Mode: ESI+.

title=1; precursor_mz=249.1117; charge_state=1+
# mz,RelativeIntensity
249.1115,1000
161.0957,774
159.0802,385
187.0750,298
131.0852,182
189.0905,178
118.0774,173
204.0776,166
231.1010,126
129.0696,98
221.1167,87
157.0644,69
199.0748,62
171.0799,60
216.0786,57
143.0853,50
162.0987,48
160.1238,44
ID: The ion is C14H17O4+. Confidence 1.00. Retention 9.0 min.
Fragment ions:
- m/z 249.1115 C14H17O4+ (precursor)
- m/z 231.1010 C14H15O3+ (H2O lost)
- m/z 221.1167 C13H17O3+ (CO lost)
- m/z 204.0776 C12H12O3+•
- m/z 199.0748 C13H11O2+ (CH6O2 lost)
- m/z 189.0905 C12H13O2+ (C2H4O2 lost)
- m/z 187.0750 C12H11O2+ (C2H6O2 lost)
- m/z 171.0799 C12H11O+ (C2H6O3 lost)
- m/z 161.0957 C11H13O+ (C3H4O3 lost)
- m/z 159.0802 C11H11O+ (C3H6O3 lost)
- m/z 157.0644 C11H9O+ (C3H8O3 lost)
- m/z 143.0853 C11H11+
- m/z 131.0852 C10H11+
- m/z 129.0696 C10H9+
- m/z 118.0774 C9H10+•

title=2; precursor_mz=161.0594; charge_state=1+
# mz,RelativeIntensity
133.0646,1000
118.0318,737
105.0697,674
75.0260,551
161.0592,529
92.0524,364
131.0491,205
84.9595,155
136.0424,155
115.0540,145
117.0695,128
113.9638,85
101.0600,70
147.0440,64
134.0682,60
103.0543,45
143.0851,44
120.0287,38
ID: The ion is C10H9O2+. Confidence 1.00. Retention 8.9 min.
Fragment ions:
- m/z 161.0592 C10H9O2+ (precursor)
- m/z 147.0440 C9H7O2+ (CH2 lost)
- m/z 133.0646 C9H9O+ (CO lost)
- m/z 131.0491 C9H7O+ (CH2O lost)
- m/z 117.0695 C9H9+ (CO2 lost)
- m/z 115.0540 C9H7+ (CH2O2 lost)
- m/z 105.0697 C8H9+ (C2O2 lost)
- m/z 103.0543 C8H7+ (C2H2O2 lost)

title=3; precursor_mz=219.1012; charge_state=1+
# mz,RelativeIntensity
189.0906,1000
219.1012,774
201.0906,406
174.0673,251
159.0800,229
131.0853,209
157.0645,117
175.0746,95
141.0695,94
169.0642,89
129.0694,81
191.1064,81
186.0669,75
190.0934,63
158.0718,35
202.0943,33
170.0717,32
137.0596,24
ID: The ion is C13H15O3+. Possibly formed in the source. Confidence 1.00. Retention 9.0 min.
Fragment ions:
- m/z 219.1012 C13H15O3+ (precursor)
- m/z 201.0906 C13H13O2+ (H2O lost)
- m/z 191.1064 C12H15O2+ (CO lost)
- m/z 189.0906 C12H13O2+ (CH2O lost)
- m/z 175.0746 C11H11O2+ (C2H4O lost)
- m/z 174.0673 C11H10O2+•
- m/z 169.0642 C12H9O+ (CH6O2 lost)
- m/z 159.0800 C11H11O+ (C2H4O2 lost)
- m/z 157.0645 C11H9O+ (C2H6O2 lost)
- m/z 141.0695 C11H9+ (C2H6O3 lost)
- m/z 131.0853 C10H11+ (C3H4O3 lost)
- m/z 129.0694 C10H9+ (C3H6O3 lost)

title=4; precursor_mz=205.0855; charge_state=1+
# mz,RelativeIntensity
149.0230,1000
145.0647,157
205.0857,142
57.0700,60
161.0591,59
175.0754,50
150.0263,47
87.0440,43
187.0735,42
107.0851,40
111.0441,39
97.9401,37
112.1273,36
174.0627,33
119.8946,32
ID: The ion is C12H13O3+. Confidence 1.00. Retention 8.8 min.
Fragment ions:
- m/z 205.0857 C12H13O3+ (precursor)
- m/z 175.0754 C11H11O2+ (CH2O lost)
- m/z 161.0591 C10H9O2+ (C2H4O lost)
- m/z 149.0230 C8H5O3+ (C4H8 lost)
- m/z 145.0647 C10H9O+ (C2H4O2 lost)
- m/z 107.0851 C8H11+ (C4H2O3 lost)
- m/z 87.0440 C4H7O2+
- m/z 57.0700 C4H9+

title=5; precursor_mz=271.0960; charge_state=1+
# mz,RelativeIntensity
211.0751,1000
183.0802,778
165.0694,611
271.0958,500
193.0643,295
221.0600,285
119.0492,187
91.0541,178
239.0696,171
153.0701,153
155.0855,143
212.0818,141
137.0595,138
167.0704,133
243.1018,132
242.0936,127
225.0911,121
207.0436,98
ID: The ion is C16H15O4+. Class: Stilbenes. Confidence 1.00. Retention 8.8 min.
Fragment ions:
- m/z 271.0958 C16H15O4+ (precursor)
- m/z 243.1018 C15H15O3+ (CO lost)
- m/z 242.0936 C15H14O3+•
- m/z 239.0696 C15H11O3+ (CH4O lost)
- m/z 225.0911 C15H13O2+ (CH2O2 lost)
- m/z 221.0600 C15H9O2+ (CH6O2 lost)
- m/z 212.0818 C14H12O2+•
- m/z 211.0751 C14H11O2+ (C2H4O2 lost)
- m/z 193.0643 C14H9O+ (C2H6O3 lost)
- m/z 183.0802 C13H11O+ (C3H4O3 lost)
- m/z 167.0704 C9H11O3+
- m/z 165.0694 C13H9+
- m/z 155.0855 C12H11+
- m/z 153.0701 C12H9+
- m/z 137.0595 C8H9O2+
- m/z 119.0492 C8H7O+
- m/z 91.0541 C7H7+

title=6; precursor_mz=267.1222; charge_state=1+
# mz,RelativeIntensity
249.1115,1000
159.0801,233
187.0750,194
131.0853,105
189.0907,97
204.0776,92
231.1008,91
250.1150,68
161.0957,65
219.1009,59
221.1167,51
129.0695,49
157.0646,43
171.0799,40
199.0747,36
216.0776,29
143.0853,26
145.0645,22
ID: C14H19O5+; most likely C14H18O5 as [M+H]+. No structure assigned. Confidence 0.94. Retention 8.9 min.
Fragment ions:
- m/z 249.1115 C14H17O4+ (H2O lost)
- m/z 231.1008 C14H15O3+ (2 H2O lost)
- m/z 221.1167 C13H17O3+ (CH2O2 lost)
- m/z 219.1009 C13H15O3+ (CH4O2 lost)
- m/z 189.0907 C12H13O2+ (C2H6O3 lost)
- m/z 187.0750 C12H11O2+ (C2H8O3 lost)
- m/z 171.0799 C12H11O+ (C2H8O4 lost)
- m/z 161.0957 C11H13O+
- m/z 159.0801 C11H11O+
- m/z 157.0646 C11H9O+
- m/z 131.0853 C10H11+
- m/z 129.0695 C10H9+

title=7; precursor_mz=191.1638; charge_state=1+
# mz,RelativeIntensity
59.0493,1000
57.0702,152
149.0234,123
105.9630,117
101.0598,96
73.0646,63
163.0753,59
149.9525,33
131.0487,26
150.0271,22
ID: C10H23O3+; most likely C10H22O3 as [M+H]+. No structure assigned. Class: Organooxygen compounds. Confidence 0.91. Retention 8.7 min.
Structure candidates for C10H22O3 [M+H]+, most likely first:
- 0.20 1-(1-butoxypropan-2-yloxy)propan-2-ol, CCCCOCC(C)OCC(C)O
- 0.04 2-(2-butoxypropoxy)propan-1-ol, CCCCOC(C)COC(C)CO
- 0.76 other
Fragment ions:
- m/z 101.0598 C5H9O2+ (C5H14O lost)
- m/z 73.0646 C4H9O+
- m/z 59.0493 C3H7O+
- m/z 57.0702 C4H9+

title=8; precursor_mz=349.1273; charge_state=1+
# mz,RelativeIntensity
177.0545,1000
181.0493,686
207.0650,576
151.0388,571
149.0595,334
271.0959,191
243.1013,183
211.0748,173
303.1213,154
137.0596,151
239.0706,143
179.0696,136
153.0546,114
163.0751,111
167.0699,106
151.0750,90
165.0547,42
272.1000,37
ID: The ion is C18H21O7+. Confidence 1.00. Retention 8.9 min.
Fragment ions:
- m/z 303.1213 C17H19O5+ (CH2O2 lost)
- m/z 271.0959 C16H15O4+ (C2H6O3 lost)
- m/z 243.1013 C15H15O3+
- m/z 239.0706 C15H11O3+
- m/z 211.0748 C14H11O2+
- m/z 207.0650 C11H11O4+
- m/z 181.0493 C9H9O4+
- m/z 179.0696 C10H11O3+
- m/z 177.0545 C10H9O3+
- m/z 167.0699 C9H11O3+
- m/z 165.0547 C9H9O3+
- m/z 163.0751 C10H11O2+
- m/z 153.0546 C8H9O3+
- m/z 151.0750 C9H11O2+
- m/z 151.0388 C8H7O3+
- m/z 149.0595 C9H9O2+
- m/z 137.0596 C8H9O2+

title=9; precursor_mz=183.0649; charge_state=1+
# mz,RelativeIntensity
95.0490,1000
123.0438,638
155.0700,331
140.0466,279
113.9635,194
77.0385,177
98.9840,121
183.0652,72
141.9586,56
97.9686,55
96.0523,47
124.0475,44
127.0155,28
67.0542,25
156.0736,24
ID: Level 2: Syringaldehyde | C9H10O4 | [M+H]+ | COc1cc(C=O)cc(OC)c1O. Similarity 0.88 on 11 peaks. Retention 8.9 min.
Fragment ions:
- m/z 183.0652 C9H11O4+ (precursor)
- m/z 155.0700 C8H11O3+ (CO lost)
- m/z 140.0466 C7H8O3+•
- m/z 123.0438 C7H7O2+ (C2H4O2 lost)
- m/z 95.0490 C6H7O+ (C3H4O3 lost)
- m/z 77.0385 C6H5+ phenyl
- m/z 67.0542 C5H7+

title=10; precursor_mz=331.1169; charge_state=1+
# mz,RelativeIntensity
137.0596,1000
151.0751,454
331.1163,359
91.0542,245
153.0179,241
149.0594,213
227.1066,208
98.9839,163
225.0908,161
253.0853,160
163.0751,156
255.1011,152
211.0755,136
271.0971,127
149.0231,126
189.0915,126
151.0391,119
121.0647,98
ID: Tentative composition C18H19O6+. Confidence 0.81. Retention 8.9 min.
Fragment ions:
- m/z 331.1163 C18H19O6+ (precursor)
- m/z 271.0971 C16H15O4+ (C2H4O2 lost)
- m/z 255.1011 C16H15O3+ (C2H4O3 lost)
- m/z 253.0853 C16H13O3+ (C2H6O3 lost)
- m/z 227.1066 C15H15O2+
- m/z 225.0908 C15H13O2+
- m/z 211.0755 C14H11O2+
- m/z 189.0915 C12H13O2+
- m/z 163.0751 C10H11O2+
- m/z 153.0179 C7H5O4+
- m/z 151.0751 C9H11O2+
- m/z 151.0391 C8H7O3+
- m/z 149.0594 C9H9O2+
- m/z 149.0231 C8H5O3+
- m/z 137.0596 C8H9O2+
- m/z 121.0647 C8H9O+
- m/z 91.0542 C7H7+

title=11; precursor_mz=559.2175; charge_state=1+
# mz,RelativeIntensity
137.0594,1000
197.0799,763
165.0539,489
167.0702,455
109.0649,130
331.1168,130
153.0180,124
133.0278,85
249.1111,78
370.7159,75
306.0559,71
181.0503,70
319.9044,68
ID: The ion is C29H35O11+. Confidence 0.98. Retention 8.7 min.
Fragment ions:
- m/z 331.1168 C18H19O6+
- m/z 249.1111 C14H17O4+
- m/z 197.0799 C10H13O4+
- m/z 181.0503 C9H9O4+
- m/z 167.0702 C9H11O3+
- m/z 165.0539 C9H9O3+
- m/z 153.0180 C7H5O4+
- m/z 137.0594 C8H9O2+
- m/z 133.0278 C8H5O2+
- m/z 109.0649 C7H9O+

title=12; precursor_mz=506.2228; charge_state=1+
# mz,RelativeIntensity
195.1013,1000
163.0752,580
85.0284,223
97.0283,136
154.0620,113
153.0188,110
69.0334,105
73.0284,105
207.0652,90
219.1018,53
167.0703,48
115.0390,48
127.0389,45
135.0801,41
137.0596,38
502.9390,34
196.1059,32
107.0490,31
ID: C22H36NO12+; most likely C22H32O12 as [M+NH4]+. No structure assigned. Confidence 0.96. Retention 9.0 min.
Structure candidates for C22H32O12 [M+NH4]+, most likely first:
- 0.12 C=CCc1cc(OC)c(OC2OC(COC3OCC(O)C(O)C3O)C(O)C(O)C2O)c(OC)c1 (in silico)
- 0.88 other
Fragment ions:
- m/z 219.1018 C13H15O3+
- m/z 207.0652 C11H11O4+
- m/z 195.1013 C11H15O3+
- m/z 167.0703 C9H11O3+
- m/z 163.0752 C10H11O2+
- m/z 154.0620 C8H10O3+•
- m/z 153.0188 C7H5O4+
- m/z 135.0801 C9H11O+
- m/z 127.0389 C6H7O3+
- m/z 115.0390 C5H7O3+
- m/z 97.0283 C5H5O2+
- m/z 85.0284 C4H5O2+
- m/z 73.0284 C3H5O2+
- m/z 69.0334 C4H5O+

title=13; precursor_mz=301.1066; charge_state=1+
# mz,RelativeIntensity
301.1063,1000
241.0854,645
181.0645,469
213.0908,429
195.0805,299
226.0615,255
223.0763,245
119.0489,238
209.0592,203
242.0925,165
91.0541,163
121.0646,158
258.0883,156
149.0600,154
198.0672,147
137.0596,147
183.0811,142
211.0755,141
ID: The ion is C17H17O5+. Confidence 1.00. Retention 8.9 min.
Fragment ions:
- m/z 301.1063 C17H17O5+ (precursor)
- m/z 258.0883 C15H14O4+•
- m/z 242.0925 C15H14O3+•
- m/z 241.0854 C15H13O3+ (C2H4O2 lost)
- m/z 226.0615 C14H10O3+•
- m/z 223.0763 C15H11O2+ (C2H6O3 lost)
- m/z 213.0908 C14H13O2+ (C3H4O3 lost)
- m/z 211.0755 C14H11O2+ (C3H6O3 lost)
- m/z 209.0592 C14H9O2+ (C3H8O3 lost)
- m/z 198.0672 C13H10O2+•
- m/z 195.0805 C14H11O+
- m/z 183.0811 C13H11O+
- m/z 181.0645 C13H9O+
- m/z 149.0600 C9H9O2+
- m/z 137.0596 C8H9O2+
- m/z 121.0646 C8H9O+
- m/z 119.0489 C8H7O+
- m/z 91.0541 C7H7+

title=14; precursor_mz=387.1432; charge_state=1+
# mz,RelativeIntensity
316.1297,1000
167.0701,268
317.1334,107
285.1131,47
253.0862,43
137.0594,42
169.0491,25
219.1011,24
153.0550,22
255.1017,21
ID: Tentative composition C21H23O7+. Confidence 0.69. Retention 8.8 min.
Fragment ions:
- m/z 316.1297 C18H20O5+•
- m/z 285.1131 C17H17O4+
- m/z 253.0862 C16H13O3+
- m/z 167.0701 C9H11O3+
- m/z 137.0594 C8H9O2+

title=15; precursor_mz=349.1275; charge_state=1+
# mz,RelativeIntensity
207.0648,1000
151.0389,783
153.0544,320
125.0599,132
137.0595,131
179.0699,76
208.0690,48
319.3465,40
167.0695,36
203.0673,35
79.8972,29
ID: The ion is C18H21O7+. Confidence 0.94. Retention 8.7 min.
Fragment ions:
- m/z 207.0648 C11H11O4+
- m/z 179.0699 C10H11O3+
- m/z 153.0544 C8H9O3+
- m/z 151.0389 C8H7O3+
- m/z 137.0595 C8H9O2+
- m/z 125.0599 C7H9O2+

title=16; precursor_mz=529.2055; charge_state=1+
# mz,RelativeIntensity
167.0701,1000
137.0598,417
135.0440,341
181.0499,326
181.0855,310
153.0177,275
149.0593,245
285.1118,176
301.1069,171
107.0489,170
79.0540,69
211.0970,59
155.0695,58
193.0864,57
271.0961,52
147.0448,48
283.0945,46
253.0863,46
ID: The ion is C28H33O10+. Confidence 0.94. Retention 8.8 min.
Fragment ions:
- m/z 301.1069 C17H17O5+
- m/z 285.1118 C17H17O4+
- m/z 283.0945 C17H15O4+
- m/z 271.0961 C16H15O4+
- m/z 253.0863 C16H13O3+
- m/z 211.0970 C11H15O4+
- m/z 193.0864 C11H13O3+
- m/z 181.0855 C10H13O3+
- m/z 181.0499 C9H9O4+
- m/z 167.0701 C9H11O3+
- m/z 155.0695 C8H11O3+
- m/z 153.0177 C7H5O4+
- m/z 149.0593 C9H9O2+
- m/z 147.0448 C9H7O2+
- m/z 137.0598 C8H9O2+
- m/z 135.0440 C8H7O2+
- m/z 107.0489 C7H7O+
- m/z 79.0540 C6H7+

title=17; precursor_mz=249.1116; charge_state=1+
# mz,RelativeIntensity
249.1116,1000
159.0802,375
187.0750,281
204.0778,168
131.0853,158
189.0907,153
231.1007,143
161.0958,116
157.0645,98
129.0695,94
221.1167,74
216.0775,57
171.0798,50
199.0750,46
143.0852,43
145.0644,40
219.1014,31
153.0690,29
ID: The ion is C14H17O4+. Confidence 1.00. Retention 8.8 min.
Fragment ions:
- m/z 249.1116 C14H17O4+ (precursor)
- m/z 231.1007 C14H15O3+ (H2O lost)
- m/z 221.1167 C13H17O3+ (CO lost)
- m/z 219.1014 C13H15O3+ (CH2O lost)
- m/z 216.0775 C13H12O3+•
- m/z 204.0778 C12H12O3+•
- m/z 199.0750 C13H11O2+ (CH6O2 lost)
- m/z 189.0907 C12H13O2+ (C2H4O2 lost)
- m/z 187.0750 C12H11O2+ (C2H6O2 lost)
- m/z 171.0798 C12H11O+ (C2H6O3 lost)
- m/z 161.0958 C11H13O+ (C3H4O3 lost)
- m/z 159.0802 C11H11O+ (C3H6O3 lost)
- m/z 157.0645 C11H9O+ (C3H8O3 lost)
- m/z 153.0690 C12H9+ (C2H8O4 lost)
- m/z 145.0644 C10H9O+
- m/z 143.0852 C11H11+
- m/z 131.0853 C10H11+
- m/z 129.0695 C10H9+

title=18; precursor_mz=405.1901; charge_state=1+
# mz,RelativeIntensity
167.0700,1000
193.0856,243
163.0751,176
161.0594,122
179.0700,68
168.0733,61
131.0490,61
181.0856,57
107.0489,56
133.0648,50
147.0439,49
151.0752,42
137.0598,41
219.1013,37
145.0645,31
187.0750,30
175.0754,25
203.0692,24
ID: The ion is C22H29O7+. Confidence 1.00. Retention 9.0 min.
Fragment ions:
- m/z 193.0856 C11H13O3+
- m/z 181.0856 C10H13O3+
- m/z 179.0700 C10H11O3+
- m/z 167.0700 C9H11O3+
- m/z 163.0751 C10H11O2+
- m/z 161.0594 C10H9O2+
- m/z 151.0752 C9H11O2+
- m/z 147.0439 C9H7O2+
- m/z 137.0598 C8H9O2+
- m/z 133.0648 C9H9O+
- m/z 131.0490 C9H7O+
- m/z 107.0489 C7H7O+

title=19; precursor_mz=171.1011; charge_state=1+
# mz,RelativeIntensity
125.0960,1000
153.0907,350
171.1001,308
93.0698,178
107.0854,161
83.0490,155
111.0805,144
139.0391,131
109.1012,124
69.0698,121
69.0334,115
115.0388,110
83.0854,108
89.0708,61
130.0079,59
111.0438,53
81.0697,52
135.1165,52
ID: C9H15O3+; most likely C9H14O3 as [M+H]+. No structure assigned. Confidence 0.87. Retention 8.9 min.
Fragment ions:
- m/z 171.1001 C9H15O3+ (precursor)
- m/z 153.0907 C9H13O2+ (H2O lost)
- m/z 125.0960 C8H13O+ (CH2O2 lost)
- m/z 115.0388 C5H7O3+ (C4H8 lost)
- m/z 111.0805 C7H11O+ (C2H4O2 lost)
- m/z 111.0438 C6H7O2+ (C3H8O lost)
- m/z 109.1012 C8H13+ (CH2O3 lost)
- m/z 107.0854 C8H11+ (CH2O2 + H2O lost)
- m/z 93.0698 C7H9+ (C2H6O3 lost)
- m/z 83.0854 C6H11+ (C3H4O3 lost)
- m/z 83.0490 C5H7O+ (C4H8O2 lost)
- m/z 81.0697 C6H9+ (C3H6O3 lost)
- m/z 69.0698 C5H9+
- m/z 69.0334 C4H5O+

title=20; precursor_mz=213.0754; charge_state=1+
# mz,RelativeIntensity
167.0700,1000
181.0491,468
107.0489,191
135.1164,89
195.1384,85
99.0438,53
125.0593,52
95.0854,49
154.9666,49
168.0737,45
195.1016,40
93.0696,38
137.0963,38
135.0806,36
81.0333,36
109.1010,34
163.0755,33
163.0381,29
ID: C10H13O5+; most likely C10H12O5 as [M+H]+. No structure assigned. Confidence 0.95. Retention 8.9 min.
Fragment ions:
- m/z 181.0491 C9H9O4+ (CH4O lost)
- m/z 167.0700 C9H11O3+ (CH2O2 lost)
- m/z 125.0593 C7H9O2+ (C3H4O3 lost)
- m/z 107.0489 C7H7O+
- m/z 99.0438 C5H7O2+
- m/z 95.0854 C7H11+

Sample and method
The study covers: Bacteria, Fungi
MS platform: Q Exactive Plus
Study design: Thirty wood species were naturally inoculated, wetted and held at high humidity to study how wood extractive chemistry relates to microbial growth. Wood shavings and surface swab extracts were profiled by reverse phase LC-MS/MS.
Extract: 50% methanol soak
Material: wood shavings extract
Method: reverse phase LC-MS/MS, Q Exactive Plus
Study: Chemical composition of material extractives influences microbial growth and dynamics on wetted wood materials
Tags: metabolomics, built environment, wood
Accession: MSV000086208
